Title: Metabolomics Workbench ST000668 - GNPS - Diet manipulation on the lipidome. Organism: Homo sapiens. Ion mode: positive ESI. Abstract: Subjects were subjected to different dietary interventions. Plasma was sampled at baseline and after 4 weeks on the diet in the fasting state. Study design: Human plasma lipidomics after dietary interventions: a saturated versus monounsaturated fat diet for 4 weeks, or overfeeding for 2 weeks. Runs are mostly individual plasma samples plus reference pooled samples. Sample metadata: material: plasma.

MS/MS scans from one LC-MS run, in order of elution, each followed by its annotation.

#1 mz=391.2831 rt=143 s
strong (>30%): 151.096 [C6H15O4+] 149.023 [C8H5O3+] 377.266 [C23H37O4+ (CH2 lost)]
medium (5-30%): 333.299 350.325 280.261 263.235 [C18H31O+ (C6H8O3 lost)] 292.985 391.284 [C24H39O4+ (precursor)] 280.086 167.032 133.087 71.088 121.029 [C7H5O2+] 59.061
weak (<5%): 354.199 331.142 245.233
Result: Ion formula C24H39O4+; adduct and structure open. Class: Benzene and substituted derivatives.
Possible structures for C24H38O4 [M+H]+ (probability): 1-O-decyl 2-O-hexan-3-yl benzene-1,2-dicarboxylate, CCCCCCCCCCOC(=O)c1ccccc1C(=O)OC(CC)CCC, p=10% | bis(4-methylheptyl) benzene-1,2-dicarboxylate, CCCC(C)CCCOC(=O)c1ccccc1C(=O)OCCCC(C)CCC, p=9% | other, p=81%

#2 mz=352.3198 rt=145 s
strong (>30%): 352.322 [C22H42NO2+ (precursor)] 335.295 [C22H39O2+ (NH3 lost)]
medium (5-30%): 311.264 167.142 [C11H19O+ (C11H23NO lost)] 299.273 [C22H35+ (2 H2O + NH3 lost)] 149.133 [C11H17+] 123.114 95.084 [C7H11+] 149.026 151.147 [C11H19+] 212.162 145.098 317.284 [C22H37O+ (H2O + NH3 lost)] 289.286 334.309 [C22H40NO+ (H2O lost)] 135.118 173.133 [C13H17+ (C9H25NO2 lost)] 237.183 [C15H25O2+ (C7H17N lost)]
Result: Ion formula C22H42NO2+; adduct and structure open.

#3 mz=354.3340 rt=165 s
strong (>30%): 354.335 [C22H44NO2+ (precursor)] 336.324 [C22H42NO+ (H2O lost)] 319.299 [C22H39O+ (H2O + NH3 lost)]
medium (5-30%): 301.287 [C22H37+ (2 H2O + NH3 lost)] 212.199 [C13H26NO+ (C9H18O lost)] 228.194 [C13H26NO2+ (C9H18 lost)] 337.308 [C22H41O2+ (NH3 lost)] 175.147 [C13H19+ (C9H25NO2 lost)] 135.116 [C10H15+] 193.157 [C13H21O+ (C9H23NO lost)]
weak (<5%): 147.116 [C11H15+] 133.100 [C10H13+] 161.132 [C12H17+ (C10H27NO2 lost)] 149.132 [C11H17+] 163.147 [C12H19+ (C10H25NO2 lost)] 337.219 69.071 177.162 [C13H21+ (C9H23NO2 lost)]
Result: Ion formula C22H44NO2+; adduct and structure open.

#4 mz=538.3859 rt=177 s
strong (>30%): 538.384 [C27H57NO7P+ (precursor)] 510.389 [C26H57NO6P+ (CO lost)] 184.071
medium (5-30%): 510.351 [C25H53NO7P+ (C2H4 lost)]
weak (<5%): 327.080 510.433 521.414 124.999 [C2H6O4P+] 283.175 520.376 [C27H55NO6P+ (H2O lost)] 104.106 520.364 485.389 223.170
Result: Fragments are those of a lysophosphatidylcholine. Mass fits LPC 19:0, C27H56NO7P, as [M+H]+.

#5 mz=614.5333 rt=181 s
strong (>30%): 299.256 [C18H35O3+] 317.267 [C18H37O4+] 281.246 [C18H33O2+] 579.496 [C36H67O5+ (H2O + NH3 lost)] 597.506 [C36H69O6+ (NH3 lost)] 263.236 [C18H31O+]
medium (5-30%): 614.533 [C36H72NO6+ (precursor)] 561.485 [C36H65O4+ (2 H2O + NH3 lost)] 245.225 [C18H29+]
weak (<5%): 554.258 179.142 193.158 207.173 161.132 189.110 165.127 175.146 543.472
Result: Ion formula C36H72NO6+; adduct and structure open.
